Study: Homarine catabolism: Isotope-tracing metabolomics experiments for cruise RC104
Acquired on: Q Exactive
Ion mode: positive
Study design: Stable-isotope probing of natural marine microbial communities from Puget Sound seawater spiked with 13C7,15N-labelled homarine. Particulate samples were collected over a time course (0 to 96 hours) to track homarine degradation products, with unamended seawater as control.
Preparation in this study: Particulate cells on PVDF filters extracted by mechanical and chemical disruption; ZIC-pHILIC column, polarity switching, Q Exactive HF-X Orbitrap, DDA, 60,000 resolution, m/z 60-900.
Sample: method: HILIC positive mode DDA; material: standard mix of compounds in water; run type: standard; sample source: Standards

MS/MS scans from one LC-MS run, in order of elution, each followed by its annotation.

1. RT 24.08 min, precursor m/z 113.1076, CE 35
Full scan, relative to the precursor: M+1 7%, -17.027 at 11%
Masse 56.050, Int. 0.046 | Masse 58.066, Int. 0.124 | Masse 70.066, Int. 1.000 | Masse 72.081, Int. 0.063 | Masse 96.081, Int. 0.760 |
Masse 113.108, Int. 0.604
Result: C6H13N2+; most likely C6H12N2 as [M+H]+. No structure assigned. (p = 0.96).
Peaks: m/z 113.108 precursor; m/z 96.081 C6H10N+ (NH3 lost); m/z 72.081 C4H10N+ (C2H3N lost); m/z 70.066 C4H8N+ (C2H5N lost); m/z 58.066 C3H8N+ (C3H5N lost); m/z 56.050 C3H6N+ (C3H7N lost)

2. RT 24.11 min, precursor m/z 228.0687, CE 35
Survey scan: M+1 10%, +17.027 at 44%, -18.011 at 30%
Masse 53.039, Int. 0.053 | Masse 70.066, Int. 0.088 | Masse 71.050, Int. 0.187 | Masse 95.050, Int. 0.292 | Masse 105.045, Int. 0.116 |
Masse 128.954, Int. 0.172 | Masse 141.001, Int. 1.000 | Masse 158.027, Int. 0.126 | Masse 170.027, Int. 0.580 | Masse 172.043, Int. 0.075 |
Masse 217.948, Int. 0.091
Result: C10H14NO3S+; most likely C10H13NO3S as [M+H]+. No structure assigned. (p = 0.98).
Peaks: m/z 172.043 C7H10NO2S+ (C3H4O lost); m/z 170.027 C7H8NO2S+ (C3H6O lost); m/z 158.027 C6H8NO2S+ (C4H6O lost); m/z 141.001 C6H5O2S+ (C4H9NO lost); m/z 95.050 C6H7O+ (C4H7NO2S lost); m/z 71.050 C4H7O+ (C6H7NO2S lost); m/z 70.066 C4H8N+ (C6H6O3S lost); m/z 53.039 C4H5+ (C6H9NO3S lost)
Possible structures for C10H13NO3S [M+H]+ (probability): N-(3-oxobutyl)benzenesulfonamide, CC(=O)CCNS(=O)(=O)c1ccccc1 17%; something else 83%

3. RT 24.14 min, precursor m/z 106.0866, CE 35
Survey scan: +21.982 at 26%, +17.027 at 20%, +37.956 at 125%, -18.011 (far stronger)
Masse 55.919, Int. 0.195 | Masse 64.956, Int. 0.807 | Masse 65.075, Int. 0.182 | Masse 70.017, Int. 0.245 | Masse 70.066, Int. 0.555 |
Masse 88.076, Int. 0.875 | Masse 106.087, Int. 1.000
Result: The ion is C4H12NO2+. Another ion of the same compound would help confirm this. (p = 0.95).
Peaks: m/z 106.087 precursor; m/z 88.076 C4H10NO+ (H2O lost); m/z 70.066 C4H8N+ (2 H2O lost)

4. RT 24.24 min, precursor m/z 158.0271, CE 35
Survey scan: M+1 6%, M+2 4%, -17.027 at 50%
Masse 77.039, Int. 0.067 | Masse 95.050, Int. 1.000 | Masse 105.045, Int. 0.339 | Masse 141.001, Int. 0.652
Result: Level 2: Benzenesulfonamide | C6H7NO2S | [M+H]+ | N=S(=O)(O)c1ccccc1.
Peaks: m/z 141.001 C6H5O2S+ (NH3 lost); m/z 95.050 C6H7O+ (HNOS lost); m/z 77.039 C6H5+ phenyl

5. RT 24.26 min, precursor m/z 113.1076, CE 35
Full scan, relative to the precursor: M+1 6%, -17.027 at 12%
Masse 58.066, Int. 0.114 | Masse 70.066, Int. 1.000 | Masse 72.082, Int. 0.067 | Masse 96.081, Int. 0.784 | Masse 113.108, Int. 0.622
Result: C6H13N2+; most likely C6H12N2 as [M+H]+. No structure assigned. (p = 0.96).
Peaks: m/z 113.108 precursor; m/z 96.081 C6H10N+ (NH3 lost); m/z 72.082 C4H10N+ (C2H3N lost); m/z 70.066 C4H8N+ (C2H5N lost); m/z 58.066 C3H8N+ (C3H5N lost)

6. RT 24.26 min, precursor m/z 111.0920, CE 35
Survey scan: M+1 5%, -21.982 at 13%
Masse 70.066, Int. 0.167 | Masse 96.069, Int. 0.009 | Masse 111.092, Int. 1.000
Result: The ion is C6H11N2+. (p = 0.99).
Peaks: m/z 111.092 precursor; m/z 70.066 C4H8N+ (C2H3N lost)

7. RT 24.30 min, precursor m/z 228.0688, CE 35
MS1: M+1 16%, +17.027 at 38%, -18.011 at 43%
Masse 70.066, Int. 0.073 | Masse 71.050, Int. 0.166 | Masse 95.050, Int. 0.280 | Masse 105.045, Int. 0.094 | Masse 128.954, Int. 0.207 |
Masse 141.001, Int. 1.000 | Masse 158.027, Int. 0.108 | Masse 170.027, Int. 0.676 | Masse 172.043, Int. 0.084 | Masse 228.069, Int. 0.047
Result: C10H14NO3S+; most likely C10H13NO3S as [M+H]+. No structure assigned. (p = 0.98).
Peaks: m/z 228.069 precursor; m/z 172.043 C7H10NO2S+ (C3H4O lost); m/z 170.027 C7H8NO2S+ (C3H6O lost); m/z 158.027 C6H8NO2S+ (C4H6O lost); m/z 141.001 C6H5O2S+ (C4H9NO lost); m/z 95.050 C6H7O+ (C4H7NO2S lost); m/z 71.050 C4H7O+ (C6H7NO2S lost); m/z 70.066 C4H8N+ (C6H6O3S lost)
Possible structures for C10H13NO3S [M+H]+ (probability): N-(3-oxobutyl)benzenesulfonamide, CC(=O)CCNS(=O)(=O)c1ccccc1 17%; something else 83%

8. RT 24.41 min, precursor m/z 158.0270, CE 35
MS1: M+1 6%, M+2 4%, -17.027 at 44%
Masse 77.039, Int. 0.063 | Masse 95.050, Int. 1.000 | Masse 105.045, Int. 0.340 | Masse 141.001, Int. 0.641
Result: Benzenesulfonamide, C6H7NO2S, [M+H]+, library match (level 2). SMILES N=S(=O)(O)c1ccccc1.
Peaks: m/z 141.001 C6H5O2S+ (NH3 lost); m/z 95.050 C6H7O+ (HNOS lost); m/z 77.039 C6H5+ phenyl

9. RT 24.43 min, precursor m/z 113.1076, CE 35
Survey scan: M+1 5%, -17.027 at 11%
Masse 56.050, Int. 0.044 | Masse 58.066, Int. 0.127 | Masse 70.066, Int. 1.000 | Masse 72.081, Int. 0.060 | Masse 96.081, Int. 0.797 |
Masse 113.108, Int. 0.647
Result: C6H13N2+; most likely C6H12N2 as [M+H]+. No structure assigned. (p = 0.96).
Peaks: m/z 113.108 precursor; m/z 96.081 C6H10N+ (NH3 lost); m/z 72.081 C4H10N+ (C2H3N lost); m/z 70.066 C4H8N+ (C2H5N lost); m/z 58.066 C3H8N+ (C3H5N lost); m/z 56.050 C3H6N+ (C3H7N lost)

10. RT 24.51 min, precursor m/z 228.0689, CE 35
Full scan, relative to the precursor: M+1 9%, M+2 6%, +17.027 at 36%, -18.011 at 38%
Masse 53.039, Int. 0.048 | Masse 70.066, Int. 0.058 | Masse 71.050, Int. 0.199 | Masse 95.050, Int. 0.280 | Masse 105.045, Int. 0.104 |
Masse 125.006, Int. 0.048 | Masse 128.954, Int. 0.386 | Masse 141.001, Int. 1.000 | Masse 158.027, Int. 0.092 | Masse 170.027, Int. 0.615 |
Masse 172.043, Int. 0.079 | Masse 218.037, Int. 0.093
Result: C10H14NO3S+; most likely C10H13NO3S as [M+H]+. No structure assigned. (p = 0.97).
Peaks: m/z 172.043 C7H10NO2S+ (C3H4O lost); m/z 170.027 C7H8NO2S+ (C3H6O lost); m/z 158.027 C6H8NO2S+ (C4H6O lost); m/z 141.001 C6H5O2S+ (C4H9NO lost); m/z 125.006 C6H5OS+ (C4H9NO2 lost); m/z 95.050 C6H7O+ (C4H7NO2S lost); m/z 71.050 C4H7O+ (C6H7NO2S lost); m/z 70.066 C4H8N+ (C6H6O3S lost); m/z 53.039 C4H5+ (C6H9NO3S lost)
Possible structures for C10H13NO3S [M+H]+ (probability): N-(3-oxobutyl)benzenesulfonamide, CC(=O)CCNS(=O)(=O)c1ccccc1 17%; something else 83%

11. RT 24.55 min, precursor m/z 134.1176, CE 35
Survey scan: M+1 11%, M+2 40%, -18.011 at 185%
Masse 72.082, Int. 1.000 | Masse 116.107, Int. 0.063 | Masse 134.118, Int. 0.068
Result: The ion is C6H16NO2+. (p = 0.99).
Peaks: m/z 134.118 precursor; m/z 116.107 C6H14NO+ (H2O lost); m/z 72.082 C4H10N+ (C2H6O2 lost)
Possible structures for C6H15NO2 [M+H]+ (probability): 2-(2-(Dimethylamino)ethoxy)ethanol, CN(C)CCOCCO 8%; 1-[ethyl(2-hydroxyethyl)amino]ethanol, CCN(CCO)C(C)O 3%; something else 89%

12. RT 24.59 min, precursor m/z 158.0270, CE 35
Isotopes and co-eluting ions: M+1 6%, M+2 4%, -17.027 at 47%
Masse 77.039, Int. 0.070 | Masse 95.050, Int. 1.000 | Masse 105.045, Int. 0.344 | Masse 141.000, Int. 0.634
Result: Benzenesulfonamide, C6H7NO2S, [M+H]+, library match (level 2). SMILES N=S(=O)(O)c1ccccc1.
Peaks: m/z 141.000 C6H5O2S+ (NH3 lost); m/z 95.050 C6H7O+ (HNOS lost); m/z 77.039 C6H5+ phenyl

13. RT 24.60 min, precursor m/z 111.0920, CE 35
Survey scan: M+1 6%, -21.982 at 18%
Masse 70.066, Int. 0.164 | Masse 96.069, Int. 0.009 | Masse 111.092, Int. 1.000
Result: The ion is C6H11N2+. (p = 0.99).
Peaks: m/z 111.092 precursor; m/z 70.066 C4H8N+ (C2H3N lost)

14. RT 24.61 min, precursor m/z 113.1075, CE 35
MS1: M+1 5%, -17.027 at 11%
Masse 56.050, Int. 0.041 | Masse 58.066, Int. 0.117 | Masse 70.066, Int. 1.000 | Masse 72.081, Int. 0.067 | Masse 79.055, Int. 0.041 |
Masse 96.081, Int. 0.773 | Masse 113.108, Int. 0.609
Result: C6H13N2+; most likely C6H12N2 as [M+H]+. No structure assigned. (p = 0.96).
Peaks: m/z 113.108 precursor; m/z 96.081 C6H10N+ (NH3 lost); m/z 72.081 C4H10N+ (C2H3N lost); m/z 70.066 C4H8N+ (C2H5N lost); m/z 58.066 C3H8N+ (C3H5N lost); m/z 56.050 C3H6N+ (C3H7N lost)

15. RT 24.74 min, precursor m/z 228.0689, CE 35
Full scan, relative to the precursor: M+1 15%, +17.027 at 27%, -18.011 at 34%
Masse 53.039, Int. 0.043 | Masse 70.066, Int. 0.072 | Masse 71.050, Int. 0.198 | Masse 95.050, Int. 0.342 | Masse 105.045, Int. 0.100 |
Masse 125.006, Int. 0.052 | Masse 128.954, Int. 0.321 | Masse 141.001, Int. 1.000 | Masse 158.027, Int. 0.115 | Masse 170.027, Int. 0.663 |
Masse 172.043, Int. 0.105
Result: C10H14NO3S+; most likely C10H13NO3S as [M+H]+. No structure assigned. (p = 0.97).
Peaks: m/z 172.043 C7H10NO2S+ (C3H4O lost); m/z 170.027 C7H8NO2S+ (C3H6O lost); m/z 158.027 C6H8NO2S+ (C4H6O lost); m/z 141.001 C6H5O2S+ (C4H9NO lost); m/z 125.006 C6H5OS+ (C4H9NO2 lost); m/z 95.050 C6H7O+ (C4H7NO2S lost); m/z 71.050 C4H7O+ (C6H7NO2S lost); m/z 70.066 C4H8N+ (C6H6O3S lost); m/z 53.039 C4H5+ (C6H9NO3S lost)
Possible structures for C10H13NO3S [M+H]+ (probability): N-(3-oxobutyl)benzenesulfonamide, CC(=O)CCNS(=O)(=O)c1ccccc1 17%; something else 83%

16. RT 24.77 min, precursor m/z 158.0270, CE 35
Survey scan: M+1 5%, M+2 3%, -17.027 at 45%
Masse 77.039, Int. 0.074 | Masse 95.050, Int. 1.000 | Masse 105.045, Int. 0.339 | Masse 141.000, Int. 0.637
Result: C6H7NO2S, seen as [M+H]+. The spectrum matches Benzenesulfonamide, N=S(=O)(O)c1ccccc1 (MSI level 2).
Peaks: m/z 141.000 C6H5O2S+ (NH3 lost); m/z 95.050 C6H7O+ (HNOS lost); m/z 77.039 C6H5+ phenyl

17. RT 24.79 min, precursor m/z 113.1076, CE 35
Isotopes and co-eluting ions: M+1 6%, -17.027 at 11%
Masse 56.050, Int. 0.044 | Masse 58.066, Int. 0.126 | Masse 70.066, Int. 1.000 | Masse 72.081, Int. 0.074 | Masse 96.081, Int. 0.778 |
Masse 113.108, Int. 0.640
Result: C6H13N2+; most likely C6H12N2 as [M+H]+. No structure assigned. (p = 0.96).
Peaks: m/z 113.108 precursor; m/z 96.081 C6H10N+ (NH3 lost); m/z 72.081 C4H10N+ (C2H3N lost); m/z 70.066 C4H8N+ (C2H5N lost); m/z 58.066 C3H8N+ (C3H5N lost); m/z 56.050 C3H6N+ (C3H7N lost)

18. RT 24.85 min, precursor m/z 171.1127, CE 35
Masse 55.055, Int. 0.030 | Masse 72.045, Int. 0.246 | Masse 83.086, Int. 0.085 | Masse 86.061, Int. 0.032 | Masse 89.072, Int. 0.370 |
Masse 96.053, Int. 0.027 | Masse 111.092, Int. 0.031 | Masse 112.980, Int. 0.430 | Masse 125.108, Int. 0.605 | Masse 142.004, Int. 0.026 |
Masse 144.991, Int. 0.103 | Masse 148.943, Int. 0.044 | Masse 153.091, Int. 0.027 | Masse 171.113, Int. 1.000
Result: The ion is C8H15N2O2+. (p = 0.91).
Peaks: m/z 171.113 precursor; m/z 125.108 C7H13N2+ (CH2O2 lost); m/z 111.092 C6H11N2+ (C2H4O2 lost); m/z 89.072 C3H9N2O+ (C5H6O lost); m/z 86.061 C4H8NO+ (C4H7NO lost); m/z 83.086 C6H11+ (C2H4N2O2 lost); m/z 72.045 C3H6NO+ (C5H9NO lost); m/z 55.055 C4H7+ (C4H8N2O2 lost)

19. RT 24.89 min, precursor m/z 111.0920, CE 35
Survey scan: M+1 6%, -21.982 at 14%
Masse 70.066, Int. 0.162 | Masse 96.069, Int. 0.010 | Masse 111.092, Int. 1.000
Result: The ion is C6H11N2+. (p = 0.99).
Peaks: m/z 111.092 precursor; m/z 70.066 C4H8N+ (C2H3N lost)

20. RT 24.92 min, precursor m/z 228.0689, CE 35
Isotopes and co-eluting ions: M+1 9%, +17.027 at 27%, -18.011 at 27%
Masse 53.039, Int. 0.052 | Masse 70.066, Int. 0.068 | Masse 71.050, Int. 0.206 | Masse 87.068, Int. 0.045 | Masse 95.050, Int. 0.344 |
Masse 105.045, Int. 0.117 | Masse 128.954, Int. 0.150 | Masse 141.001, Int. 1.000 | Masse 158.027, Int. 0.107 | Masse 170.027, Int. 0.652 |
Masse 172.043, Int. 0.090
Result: C10H14NO3S+; most likely C10H13NO3S as [M+H]+. No structure assigned. (p = 0.98).
Peaks: m/z 172.043 C7H10NO2S+ (C3H4O lost); m/z 170.027 C7H8NO2S+ (C3H6O lost); m/z 158.027 C6H8NO2S+ (C4H6O lost); m/z 141.001 C6H5O2S+ (C4H9NO lost); m/z 95.050 C6H7O+ (C4H7NO2S lost); m/z 71.050 C4H7O+ (C6H7NO2S lost); m/z 70.066 C4H8N+ (C6H6O3S lost); m/z 53.039 C4H5+ (C6H9NO3S lost)
Possible structures for C10H13NO3S [M+H]+ (probability): N-(3-oxobutyl)benzenesulfonamide, CC(=O)CCNS(=O)(=O)c1ccccc1 17%; something else 83%

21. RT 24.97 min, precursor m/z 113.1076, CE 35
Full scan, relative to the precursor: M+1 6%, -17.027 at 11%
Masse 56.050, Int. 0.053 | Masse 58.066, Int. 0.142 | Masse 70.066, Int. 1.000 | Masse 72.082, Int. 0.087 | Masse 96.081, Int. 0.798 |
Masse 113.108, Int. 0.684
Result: C6H13N2+; most likely C6H12N2 as [M+H]+. No structure assigned. (p = 0.96).
Peaks: m/z 113.108 precursor; m/z 96.081 C6H10N+ (NH3 lost); m/z 72.082 C4H10N+ (C2H3N lost); m/z 70.066 C4H8N+ (C2H5N lost); m/z 58.066 C3H8N+ (C3H5N lost); m/z 56.050 C3H6N+ (C3H7N lost)

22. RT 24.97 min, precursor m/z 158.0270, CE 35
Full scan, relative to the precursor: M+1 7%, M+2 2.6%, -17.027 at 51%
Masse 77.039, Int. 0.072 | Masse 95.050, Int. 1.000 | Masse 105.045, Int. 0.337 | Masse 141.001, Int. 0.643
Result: [M+H]+, C6H7NO2S, N=S(=O)(O)c1ccccc1, Benzenesulfonamide [level 2].
Peaks: m/z 141.001 C6H5O2S+ (NH3 lost); m/z 95.050 C6H7O+ (HNOS lost); m/z 77.039 C6H5+ phenyl
